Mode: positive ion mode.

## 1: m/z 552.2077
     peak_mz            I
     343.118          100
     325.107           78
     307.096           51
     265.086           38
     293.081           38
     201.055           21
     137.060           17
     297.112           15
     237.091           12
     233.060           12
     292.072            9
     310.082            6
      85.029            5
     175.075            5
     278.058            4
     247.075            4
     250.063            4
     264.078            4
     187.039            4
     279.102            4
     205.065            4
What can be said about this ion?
C26H34NO12+; most likely C26H30O12 as [M+NH4]+. No structure assigned. (p = 0.97). CE 27.5.
Chance of each structure for C26H30O12 [M+NH4]+: 6% COc1cc(C2Oc3c(OC)cc(C=CC(=O)OC4OC(CO)C(O)C(O)C4O)cc3C2CO)ccc1O (in silico); 4% Aegineoside, COc1cc(C2Oc3c(OC)cc(C=CC(=O)O)cc3C2CO)ccc1OC1OC(CO)C(O)C(O)C1O; 90% something else
Annotated peaks: 85.029 C4H5O2+; 137.060 C8H9O2+; 175.075 C11H11O2+; 201.055 C12H9O3+; 233.060 C16H9O2+; 237.091 C16H13O2+; 265.086 C17H13O3+; 293.081 C18H13O4+; 297.112 C18H17O4+; 325.107 C19H17O5+; 343.118 C19H19O6+

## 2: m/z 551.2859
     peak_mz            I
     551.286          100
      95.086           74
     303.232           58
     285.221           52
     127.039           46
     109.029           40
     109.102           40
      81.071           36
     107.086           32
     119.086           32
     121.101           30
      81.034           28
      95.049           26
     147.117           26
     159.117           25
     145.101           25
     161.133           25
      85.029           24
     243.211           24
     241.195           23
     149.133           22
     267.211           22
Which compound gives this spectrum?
Composition C29H43O10+; not identified further. (p = 0.93). CE 27.5.
Chance of each structure for C29H42O10 [M+H]+: 21% C=C1CC23CCC4C(C)(C(=O)OC5OC(COC(=O)CC(=O)O)C(O)C(O)C5O)CCCC4(C)C2CCC1C3; 79% something else
Annotated peaks: 81.034 C5H5O+; 81.071 C6H9+; 85.029 C4H5O2+; 95.049 C6H7O+; 95.086 C7H11+; 107.086 C8H11+; 109.029 C6H5O2+; 109.102 C8H13+; 119.086 C9H11+; 121.101 C9H13+; 127.039 C6H7O3+; 145.101 C11H13+; 147.117 C11H15+; 149.133 C11H17+; 159.117 C12H15+; 161.133 C12H17+; 241.195 C18H25+; 243.211 C18H27+; 267.211 C20H27+; 285.221 C20H29O+; 303.232 C20H31O2+; 551.286 C29H43O10+ precursor

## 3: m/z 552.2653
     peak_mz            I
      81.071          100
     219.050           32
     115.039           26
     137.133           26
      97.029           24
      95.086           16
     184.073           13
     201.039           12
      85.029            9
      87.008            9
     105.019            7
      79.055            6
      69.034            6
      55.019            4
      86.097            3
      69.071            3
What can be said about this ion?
C24H42NO13+; most likely C24H38O13 as [M+NH4]+. No structure assigned. (p = 0.96). CE 27.5.
Annotated peaks: 55.019 C3H3O+; 69.034 C4H5O+; 79.055 C6H7+; 81.071 C6H9+; 85.029 C4H5O2+; 87.008 C3H3O3+; 95.086 C7H11+; 97.029 C5H5O2+; 105.019 C3H5O4+; 115.039 C5H7O3+; 137.133 C10H17+; 184.073 C9H12O4+•; 201.039 C8H9O6+; 219.050 C8H11O7+

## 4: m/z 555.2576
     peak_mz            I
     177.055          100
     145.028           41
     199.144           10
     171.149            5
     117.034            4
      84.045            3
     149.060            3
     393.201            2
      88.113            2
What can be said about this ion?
No confident match or formula. CE 27.5.

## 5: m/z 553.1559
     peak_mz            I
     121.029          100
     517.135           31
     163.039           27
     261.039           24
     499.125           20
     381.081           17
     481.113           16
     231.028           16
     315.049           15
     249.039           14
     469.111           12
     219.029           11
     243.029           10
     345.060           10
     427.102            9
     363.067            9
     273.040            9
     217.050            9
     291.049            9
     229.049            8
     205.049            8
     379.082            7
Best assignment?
C25H29O14+; most likely C25H28O14 as [M+H]+. No structure assigned. (p = 0.99). CE 27.5.
Annotated peaks: 121.029 C7H5O2+; 163.039 C9H7O3+; 205.049 C11H9O4+; 217.050 C12H9O4+; 219.029 C11H7O5+; 229.049 C13H9O4+; 231.028 C12H7O5+; 243.029 C13H7O5+; 249.039 C12H9O6+; 261.039 C13H9O6+; 273.040 C14H9O6+; 345.060 C17H13O8+; 427.102 C22H19O9+; 481.113 C25H21O10+ (H8O4 lost); 499.125 C25H23O11+ (3 H2O lost); 517.135 C25H25O12+ (2 H2O lost)

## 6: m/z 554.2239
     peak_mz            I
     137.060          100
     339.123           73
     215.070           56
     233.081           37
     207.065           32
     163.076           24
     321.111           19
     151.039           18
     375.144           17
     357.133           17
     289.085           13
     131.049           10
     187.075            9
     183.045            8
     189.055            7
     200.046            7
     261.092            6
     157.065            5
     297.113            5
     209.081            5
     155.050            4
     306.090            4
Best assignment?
C26H36NO12+; most likely C26H32O12 as [M+NH4]+. No structure assigned. (p = 0.98). CE 27.5.
Annotated peaks: 131.049 C9H7O+; 137.060 C8H9O2+; 151.039 C8H7O3+; 155.050 C11H7O+; 157.065 C11H9O+; 163.076 C10H11O2+; 183.045 C12H7O2+; 187.075 C12H11O2+; 189.055 C11H9O3+; 207.065 C11H11O4+; 209.081 C11H13O4+; 215.070 C13H11O3+; 233.081 C13H13O4+; 261.092 C18H13O2+; 297.113 C18H17O4+; 357.133 C20H21O6+; 375.144 C20H23O7+

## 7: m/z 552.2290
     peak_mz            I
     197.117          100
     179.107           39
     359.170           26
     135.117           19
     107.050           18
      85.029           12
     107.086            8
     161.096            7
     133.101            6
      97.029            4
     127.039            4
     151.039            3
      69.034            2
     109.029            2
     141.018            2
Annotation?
C23H38NO14+; most likely C23H34O14 as [M+NH4]+. No structure assigned. (p = 0.99). CE 27.5.
Annotated peaks: 85.029 C4H5O2+; 97.029 C5H5O2+; 107.050 C7H7O+; 107.086 C8H11+; 127.039 C6H7O3+; 133.101 C10H13+; 135.117 C10H15+; 161.096 C11H13O+; 179.107 C11H15O2+; 197.117 C11H17O3+; 359.170 C17H27O8+

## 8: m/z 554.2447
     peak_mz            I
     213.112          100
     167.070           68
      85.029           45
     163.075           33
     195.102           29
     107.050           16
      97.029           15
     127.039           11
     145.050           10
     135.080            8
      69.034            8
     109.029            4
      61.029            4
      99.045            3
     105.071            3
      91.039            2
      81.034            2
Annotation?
C23H40NO14+; most likely C23H36O14 as [M+NH4]+. No structure assigned. (p = 0.99). CE 27.5.
Annotated peaks: 69.034 C4H5O+; 85.029 C4H5O2+; 97.029 C5H5O2+; 107.050 C7H7O+; 109.029 C6H5O2+; 127.039 C6H7O3+; 135.080 C9H11O+; 145.050 C6H9O4+; 163.075 C10H11O2+; 167.070 C9H11O3+; 195.102 C11H15O3+; 213.112 C11H17O4+

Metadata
Species named by the depositors: Selaginella moellendorffii
Instrument: Q Exactive
Project: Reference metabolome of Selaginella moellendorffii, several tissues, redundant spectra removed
